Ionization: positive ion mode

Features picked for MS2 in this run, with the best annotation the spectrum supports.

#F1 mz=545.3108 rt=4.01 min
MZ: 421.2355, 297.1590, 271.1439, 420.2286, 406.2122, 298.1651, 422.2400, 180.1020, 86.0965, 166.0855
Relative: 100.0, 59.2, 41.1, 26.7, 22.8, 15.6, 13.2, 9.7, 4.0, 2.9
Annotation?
Unknown.

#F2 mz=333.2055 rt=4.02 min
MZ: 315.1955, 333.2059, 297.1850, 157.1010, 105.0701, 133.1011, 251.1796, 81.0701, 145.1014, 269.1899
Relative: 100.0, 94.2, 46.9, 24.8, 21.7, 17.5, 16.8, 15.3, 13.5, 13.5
ion: C20H27O3+ loss of H2O, C20H29O4+ (precursor), C20H25O2+ loss of 2 H2O, C12H13+, C8H9+, C10H13+, C19H23+ loss of CH6O4, C6H9+, C11H13+, C19H25O+ loss of CH2O2 + H2O
Identity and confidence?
Composition C20H29O4+; not identified further. Confidence 1.00.

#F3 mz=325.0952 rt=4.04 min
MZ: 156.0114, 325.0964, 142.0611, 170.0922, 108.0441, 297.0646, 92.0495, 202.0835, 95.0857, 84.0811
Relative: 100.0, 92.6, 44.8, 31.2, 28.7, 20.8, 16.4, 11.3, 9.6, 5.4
ion: C6H6NO2S+, C13H17N4O4S+ (precursor), C5H8N3O2+, C7H12N3O2+, C6H6NO+, C11H13N4O4S+ loss of C2H4, C6H6N+, -, C7H11+, C5H10N+
What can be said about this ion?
Ion C13H17N4O4S+, likely [M+H]+ of C13H16N4O4S; structure open. Likely class: Benzene and substituted derivatives. Confidence 0.98.
Possible structures for C13H16N4O4S [M+H]+ (probability): CCOc1nc(NS(=O)(=O)c2ccc(N)cc2)cc(OC)n1 (in silico): 0.09 | CCOc1cc(NS(=O)(=O)c2ccc(N)cc2)nc(OC)n1 (in silico): 0.05 | CCOc1cc(OC)nc(NS(=O)(=O)c2ccc(N)cc2)n1 (in silico): 0.03 | something else: 0.83

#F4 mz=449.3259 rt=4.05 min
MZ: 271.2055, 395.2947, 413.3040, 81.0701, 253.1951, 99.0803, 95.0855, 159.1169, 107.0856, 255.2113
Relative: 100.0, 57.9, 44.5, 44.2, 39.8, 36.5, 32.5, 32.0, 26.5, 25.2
ion: C19H27O+, C27H39O2+ loss of 3 H2O, C27H41O3+ loss of 2 H2O, C6H9+, -, C6H11O+, C7H11+, C12H15+, C8H11+, C19H27+
Best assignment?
Composition C27H45O5+; not identified further. Likely class: Steroids and steroid derivatives. Confidence 1.00.

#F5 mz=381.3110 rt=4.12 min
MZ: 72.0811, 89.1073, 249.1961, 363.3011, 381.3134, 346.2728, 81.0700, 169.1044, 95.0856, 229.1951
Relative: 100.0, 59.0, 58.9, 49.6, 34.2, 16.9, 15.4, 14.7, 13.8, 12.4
ion: C4H10N+, C4H13N2+, C15H25N2O+, C22H39N2O2+ loss of H2O, C22H41N2O3+ (precursor), C22H36NO2+ loss of H2O + NH3, C6H9+, -, C7H11+, -
Identity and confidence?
Ion C22H41N2O3+, likely [M+H]+ of C22H40N2O3; structure open. Confidence 0.79.
Possible structures for C22H40N2O3 [M+H]+ (probability): CCCCCC(O)C=CC1CCC(=O)C1CCCCC(=O)NCCCCN (in silico): 0.11 | something else: 0.89

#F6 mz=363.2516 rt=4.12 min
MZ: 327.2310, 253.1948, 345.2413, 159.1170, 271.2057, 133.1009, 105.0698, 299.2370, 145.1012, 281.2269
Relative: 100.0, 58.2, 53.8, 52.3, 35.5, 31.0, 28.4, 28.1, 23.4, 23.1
ion: C22H31O2+ loss of 2 H2O, C19H25+, C22H33O3+ loss of H2O, C12H15+, C19H27O+ loss of C3H8O3, C10H13+, C8H9+, C21H31O+ loss of CH2O2 + H2O, C11H13+, C21H29+ loss of CH6O4
Identity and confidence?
Ion C22H35O4+, likely [M+H]+ of C22H34O4; structure open. Likely class: Steroids and steroid derivatives. Confidence 0.82.
Possible structures (probability): Dinorhyocholic acid, CC(C(=O)O)C1CCC2C3C(O)C(O)C4CC(O)CCC4(C)C3CCC12C as [M+H-H2O]+: 0.12 | CC1C(=O)OC2CC3C4CCC5CC(O)C(O)CC5(C)C4CCC3(C)C21 as [M+H]+: 0.09 | CC(C(=O)O)C1CCC2C3CCC4CC(O)CCC4(C)C3C(=O)CC12C as [M+H]+: 0.08 | Dinoravicholic acid, CC(C(=O)O)C1C(O)CC2C3C(O)CC4CC(O)CCC4(C)C3CCC21C as [M+H-H2O]+: 0.07 | something else: 0.64

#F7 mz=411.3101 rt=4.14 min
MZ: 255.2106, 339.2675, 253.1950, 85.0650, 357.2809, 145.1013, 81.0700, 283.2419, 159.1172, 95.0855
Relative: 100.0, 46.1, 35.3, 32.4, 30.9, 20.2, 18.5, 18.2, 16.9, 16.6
ion: -, C24H35O+ loss of H8O4, -, C5H9O+, -, C11H13+, C6H9+, -, C12H15+, C7H11+
What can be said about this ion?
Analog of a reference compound (CC1CCC2(CO)C(C(=O)O)=CCCC2C1(C)CCC(CO)CCO); mass difference +56.0626, +C4H8. So [M+H]+ of C24H42O5. Treat the relationship as a lead only.

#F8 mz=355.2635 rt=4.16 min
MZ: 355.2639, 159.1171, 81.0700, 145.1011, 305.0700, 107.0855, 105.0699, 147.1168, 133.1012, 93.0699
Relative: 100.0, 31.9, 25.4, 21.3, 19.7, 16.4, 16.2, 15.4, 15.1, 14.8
ion: C24H35O2+ (precursor), C12H15+, C6H9+, C11H13+, -, C8H11+, C8H9+, C11H15+, C10H13+, C7H9+
What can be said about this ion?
Best ion formula, uncertain: C24H35O2+. May be an in-source fragment. Confidence 0.76.

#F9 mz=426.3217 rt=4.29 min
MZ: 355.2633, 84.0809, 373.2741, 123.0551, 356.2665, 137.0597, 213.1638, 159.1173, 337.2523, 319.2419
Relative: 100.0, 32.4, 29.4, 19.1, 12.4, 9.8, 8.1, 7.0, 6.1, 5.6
ion: C24H35O2+ loss of H9NO3, -, C24H37O3+ loss of 2 H2O + NH3, -, -, C8H9O2+, C16H21+, C12H15+, C24H33O+ loss of H11NO4, -
What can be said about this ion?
Composition C24H44NO5+; not identified further. Confidence 1.00.

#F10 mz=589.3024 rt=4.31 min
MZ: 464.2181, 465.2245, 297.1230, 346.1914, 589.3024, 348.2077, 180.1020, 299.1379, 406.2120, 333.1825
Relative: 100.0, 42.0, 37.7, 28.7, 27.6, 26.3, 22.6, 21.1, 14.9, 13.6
ion: C26H30N3O5+, C26H31N3O5+•, C17H17N2O3+, C22H24N3O+, C33H41N4O6+ (precursor), C22H26N3O+, C10H14NO2+, C17H19N2O3+, C24H28N3O3+, C18H25N2O4+
Annotation?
Ion C33H41N4O6+, likely [M+H]+ of C33H40N4O6; structure open. Likely class: Tetrapyrroles and derivatives. Confidence 0.94.
Possible structures for C33H40N4O6 [M+H]+ (probability): CCC1=C(C)C(C=c2[nH]c(=Cc3[nH]c(CC4NC(=O)C(C)=C4CC)c(C)c3CCC(=O)O)c(CCC(=O)O)c2C)=NC1=O: 0.30 | something else: 0.70

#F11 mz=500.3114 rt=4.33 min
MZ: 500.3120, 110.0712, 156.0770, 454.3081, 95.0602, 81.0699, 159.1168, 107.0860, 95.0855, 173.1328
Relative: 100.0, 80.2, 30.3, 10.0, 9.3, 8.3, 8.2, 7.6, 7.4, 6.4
ion: C28H42N3O5+ (precursor), C5H8N3+, C6H10N3O2+, C27H40N3O3+ loss of CH2O2, C5H7N2+, C6H9+, C12H15+, C8H11+, C7H11+, C13H17+
What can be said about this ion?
Ion C28H42N3O5+; neutral C28H41N3O5, RDBE 10; structure open.

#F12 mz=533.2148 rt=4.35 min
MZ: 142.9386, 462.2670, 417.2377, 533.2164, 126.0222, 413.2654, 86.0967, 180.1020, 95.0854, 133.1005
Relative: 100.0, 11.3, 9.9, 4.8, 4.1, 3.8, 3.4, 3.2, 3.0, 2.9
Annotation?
Not annotated.

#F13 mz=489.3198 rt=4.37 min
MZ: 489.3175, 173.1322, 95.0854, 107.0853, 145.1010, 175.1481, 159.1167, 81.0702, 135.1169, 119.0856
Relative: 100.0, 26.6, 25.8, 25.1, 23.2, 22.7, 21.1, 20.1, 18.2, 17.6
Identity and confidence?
Unassigned.

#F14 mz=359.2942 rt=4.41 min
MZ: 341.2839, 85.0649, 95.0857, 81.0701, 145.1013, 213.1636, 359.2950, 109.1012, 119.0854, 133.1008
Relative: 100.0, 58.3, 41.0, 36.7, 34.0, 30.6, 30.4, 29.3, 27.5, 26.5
ion: C24H37O+ loss of H2O, C5H9O+, C7H11+, C6H9+, C11H13+, C16H21+, C24H39O2+ (precursor), C8H13+, C9H11+, C10H13+
Annotation?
Composition C24H39O2+; not identified further. Likely class: Steroids and steroid derivatives. Confidence 1.00.
Possible structures (probability): CC(CCCO)C1CCC2=C3CCC4CC(O)CCC4(C)C3CC(O)C21C as [M+H-H2O]+: 0.17 | 5beta-Cholane-3alpha,7alpha,12alpha,24-tetrol, CC(CCCO)C1CCC2C3C(O)CC4CC(O)CCC4(C)C3CC(O)C12C as [M+H-2H2O]+: 0.07 | something else: 0.76

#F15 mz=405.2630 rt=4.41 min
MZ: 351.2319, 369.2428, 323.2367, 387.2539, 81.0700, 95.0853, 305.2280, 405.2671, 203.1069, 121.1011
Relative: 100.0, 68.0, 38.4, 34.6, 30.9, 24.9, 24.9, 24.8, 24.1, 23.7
ion: C24H31O2+ loss of 3 H2O, C24H33O3+ loss of 2 H2O, C23H31O+ loss of CH6O4, C24H35O4+ loss of H2O, C6H9+, C7H11+, C23H29+, C24H37O5+ (precursor), C13H15O2+, C9H13+
What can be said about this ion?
Ion C24H37O5+, likely [M+H]+ of C24H36O5; structure open. Likely class: Steroids and steroid derivatives. Confidence 0.81.
Possible structures for C24H36O5 [M+H]+ (probability): 12alpha-hydroxy-3,7-diketocholanic acid, CC(CCC(=O)O)C1CCC2C3C(=O)CC4CC(=O)CCC4(C)C3CC(O)C12C: 0.15 | 3alpha,12alpha-Dihydroxy-6-oxo-5beta-chol-7-en-24-oic Acid, CC(CCC(=O)O)C1CCC2C3=CC(=O)C4CC(O)CCC4(C)C3CC(O)C21C: 0.09 | 6,7-diketolithocholic acid, CC(CCC(=O)O)C1CCC2C3C(=O)C(=O)C4CC(O)CCC4(C)C3CCC12C: 0.04 | 3alpha-Hydroxy-1,7-dioxo-5beta-cholan-24-oic Acid, CC(CCC(=O)O)C1CCC2C3C(=O)CC4CC(O)CC(=O)C4(C)C3CCC12C: 0.04 | 2beta,3beta-Dihydroxy-6-oxo-5alpha-chol-7-en-24-oic acid, CC(CCC(=O)O)C1CCC2C3=CC(=O)C4CC(O)C(O)CC4(C)C3CCC21C: 0.03 | something else: 0.65

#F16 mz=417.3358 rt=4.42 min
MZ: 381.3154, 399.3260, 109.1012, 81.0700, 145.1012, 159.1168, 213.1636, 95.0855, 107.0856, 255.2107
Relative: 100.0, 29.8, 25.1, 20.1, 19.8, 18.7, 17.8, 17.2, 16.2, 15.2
ion: C27H41O+ loss of 2 H2O, C27H43O2+ loss of H2O, C8H13+, C6H9+, C11H13+, C12H15+, C16H21+, C7H11+, C8H11+, C19H27+
What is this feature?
Composition C27H45O3+; not identified further. Confidence 1.00.

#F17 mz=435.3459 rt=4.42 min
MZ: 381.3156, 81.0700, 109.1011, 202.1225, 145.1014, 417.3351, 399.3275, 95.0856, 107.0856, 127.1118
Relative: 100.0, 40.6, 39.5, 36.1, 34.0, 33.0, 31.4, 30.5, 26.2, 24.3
ion: C27H41O+ loss of 3 H2O, C6H9+, C8H13+, -, C11H13+, C27H45O3+ loss of H2O, C27H43O2+ loss of 2 H2O, C7H11+, C8H11+, C8H15O+
Best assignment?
Composition C27H47O4+; not identified further. Likely class: Steroids and steroid derivatives. Confidence 1.00.

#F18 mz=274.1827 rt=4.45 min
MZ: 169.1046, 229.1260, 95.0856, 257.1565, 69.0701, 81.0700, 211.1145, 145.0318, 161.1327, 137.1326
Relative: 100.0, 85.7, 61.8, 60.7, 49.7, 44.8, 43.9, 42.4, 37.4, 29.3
ion: C10H17S+, C12H21O2S+ loss of C2H7N, C7H11+, C14H25O2S+ loss of NH3, C5H9+, C6H9+, C12H19OS+ loss of C2H9NO, C6H9O2S+, C12H17+, C10H17+
Annotation?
Composition C14H28NO2S+; not identified further. Confidence 0.93.

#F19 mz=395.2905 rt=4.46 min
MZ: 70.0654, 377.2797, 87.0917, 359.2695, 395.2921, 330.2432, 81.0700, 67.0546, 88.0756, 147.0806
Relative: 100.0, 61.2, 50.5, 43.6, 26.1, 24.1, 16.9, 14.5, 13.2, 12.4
ion: C4H8N+, C22H37N2O3+ loss of H2O, C4H11N2+, C22H35N2O2+ loss of 2 H2O, C22H39N2O4+ (precursor), C21H32NO2+ loss of CH7NO2, C6H9+, C5H7+, C4H10NO+, C10H11O+
Identity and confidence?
Ion C22H39N2O4+, likely [M+H]+ of C22H38N2O4; structure open. Confidence 0.83.

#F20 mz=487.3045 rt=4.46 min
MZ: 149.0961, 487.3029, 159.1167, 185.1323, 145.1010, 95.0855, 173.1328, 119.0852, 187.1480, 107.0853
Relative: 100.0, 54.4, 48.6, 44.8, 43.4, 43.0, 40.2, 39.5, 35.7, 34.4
ion: C10H13O+, C29H43O6+ (precursor), C12H15+, C14H17+, C11H13+, C7H11+, C13H17+, C9H11+, C14H19+, C8H11+
Best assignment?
Composition C29H43O6+; not identified further. Confidence 1.00.

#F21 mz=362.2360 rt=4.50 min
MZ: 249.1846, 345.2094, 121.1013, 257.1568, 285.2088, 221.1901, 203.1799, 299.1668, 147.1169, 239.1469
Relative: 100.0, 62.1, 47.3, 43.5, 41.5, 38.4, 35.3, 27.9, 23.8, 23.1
ion: C16H25O2+, C18H33O4S+ loss of NH3, C9H13+, C14H25O2S+, -, C15H25O+, C15H23+, C16H27O3S+ loss of C2H9NO, C11H15+, -
What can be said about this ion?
Best ion formula, uncertain: C18H36NO4S+. Confidence 0.78.

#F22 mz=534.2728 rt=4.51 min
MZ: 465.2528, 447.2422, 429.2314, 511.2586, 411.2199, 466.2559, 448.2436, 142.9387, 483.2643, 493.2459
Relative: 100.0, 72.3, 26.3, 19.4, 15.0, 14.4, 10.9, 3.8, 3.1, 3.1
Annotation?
Unknown.

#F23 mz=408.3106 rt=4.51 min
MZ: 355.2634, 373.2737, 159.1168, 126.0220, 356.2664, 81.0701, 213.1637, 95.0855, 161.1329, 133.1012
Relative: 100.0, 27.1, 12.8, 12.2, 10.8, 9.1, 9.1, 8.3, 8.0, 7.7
ion: C24H35O2+ loss of 2 H2O + NH3, C24H37O3+ loss of H2O + NH3, C12H15+, -, -, C6H9+, C16H21+, C7H11+, C12H17+, C10H13+
Identity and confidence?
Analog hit: ChenoDeoxyCholic acid | CC(CCC(=O)O)C1CCC2C3C(O)CC4CC(O)CCC4(C)C3CCC12C | [M+NH4]+ | delta -2.0157 | -H2. Formula C24H38O4, [M+NH4]+. Suggests two fewer hydrogens (one more ring or double bond). The link is tentative.

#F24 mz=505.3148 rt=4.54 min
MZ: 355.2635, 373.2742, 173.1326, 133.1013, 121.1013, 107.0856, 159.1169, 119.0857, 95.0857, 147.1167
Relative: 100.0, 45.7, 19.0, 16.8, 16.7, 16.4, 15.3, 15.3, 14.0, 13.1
ion: C24H35O2+, C24H37O3+, C13H17+, C10H13+, C9H13+, C8H11+, C12H15+, C9H11+, C7H11+, C11H15+
Which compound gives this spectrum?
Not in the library, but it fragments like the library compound (CC(CCC(=O)OCC=CCO)C1CCC2C3C(=O)CC4CC(O)CCC4(C)C3CCC12C) offset by +43.9898 = +CO2. That gives C29H44O7 ([M+H]+). Treat the relationship as a lead only.

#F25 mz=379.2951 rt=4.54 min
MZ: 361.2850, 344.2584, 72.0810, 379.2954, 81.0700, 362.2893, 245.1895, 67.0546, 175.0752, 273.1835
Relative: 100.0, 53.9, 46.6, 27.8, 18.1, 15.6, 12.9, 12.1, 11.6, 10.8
ion: C22H37N2O2+ loss of H2O, C22H34NO2+ loss of H2O + NH3, C4H10N+, C22H39N2O3+ (precursor), C6H9+, -, C17H25O+, C5H7+, C11H11O2+, -
What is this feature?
Ion C22H39N2O3+, likely [M+H]+ of C22H38N2O3; structure open. Confidence 0.89.

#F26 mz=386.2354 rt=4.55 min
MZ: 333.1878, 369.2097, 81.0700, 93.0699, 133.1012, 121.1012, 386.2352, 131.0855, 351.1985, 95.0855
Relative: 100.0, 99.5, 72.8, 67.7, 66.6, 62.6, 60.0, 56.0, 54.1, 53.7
ion: C20H29O2S+ loss of 2 H2O + NH3, C20H33O4S+ loss of NH3, C6H9+, C7H9+, C10H13+, C9H13+, C20H36NO4S+ (precursor), C10H11+, C20H31O3S+ loss of H2O + NH3, C7H11+
What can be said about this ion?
Composition C20H36NO4S+; not identified further. Confidence 0.92.

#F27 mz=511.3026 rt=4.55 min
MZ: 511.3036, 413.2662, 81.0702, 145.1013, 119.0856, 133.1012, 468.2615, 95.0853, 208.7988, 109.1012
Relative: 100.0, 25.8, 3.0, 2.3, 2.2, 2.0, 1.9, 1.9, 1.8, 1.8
ion: C29H44NaO6+ (precursor), C24H38NaO4+ loss of C5H6O2, C6H9+, C11H13+, C9H11+, C10H13+, -, C7H11+, -, C8H13+
Best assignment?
Ion C29H44NaO6+, likely [M+Na]+ of C29H44O6; structure open. Confidence 0.91.

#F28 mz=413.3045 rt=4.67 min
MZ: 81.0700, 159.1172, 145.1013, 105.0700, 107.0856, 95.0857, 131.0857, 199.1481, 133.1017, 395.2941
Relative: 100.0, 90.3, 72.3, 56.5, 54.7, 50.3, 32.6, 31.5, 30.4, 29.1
ion: C6H9+, C12H15+, C11H13+, C8H9+, C8H11+, C7H11+, C10H11+, C15H19+, C10H13+, C27H39O2+ loss of H2O
Annotation?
Formula only (level 4): ion C27H41O3+; adduct uncertain.

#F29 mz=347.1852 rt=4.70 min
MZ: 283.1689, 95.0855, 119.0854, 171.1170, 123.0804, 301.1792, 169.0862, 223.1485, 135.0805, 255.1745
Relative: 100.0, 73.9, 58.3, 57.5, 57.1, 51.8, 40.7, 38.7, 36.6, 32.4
ion: C19H23O2+ loss of CH2O2 + H2O, C7H11+, C9H11+, C13H15+, C8H11O+, C19H25O3+ loss of CH2O2, C9H13O3+, C17H19+, C9H11O+, C18H23O+ loss of C2H4O4
What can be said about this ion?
Composition C20H27O5+; not identified further. Confidence 1.00.

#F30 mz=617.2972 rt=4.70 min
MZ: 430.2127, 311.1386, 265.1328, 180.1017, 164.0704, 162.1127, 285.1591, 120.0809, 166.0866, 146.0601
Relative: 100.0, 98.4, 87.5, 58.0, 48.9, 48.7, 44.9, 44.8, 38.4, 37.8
ion: C26H28N3O3+, C18H19N2O3+, C17H17N2O+, C10H14NO2+, C9H10NO2+, C7H16NO3+, C17H21N2O2+, C8H10N+, C9H12NO2+, C9H8NO+
Identity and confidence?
Ion C34H41N4O7+, likely [M+H]+ of C34H40N4O7; structure open. Confidence 0.97.
Possible structures for C34H40N4O7 [M+H]+ (probability): C=CC1=C(C)C(Cc2[nH]c(C3c4[nH]c(Cc5[nH]c(C=O)c(C)c5CC)c(C)c4C(O)C3C(=O)O)c(CCC(=O)O)c2C)NC1=O (in silico): 0.11 | something else: 0.89
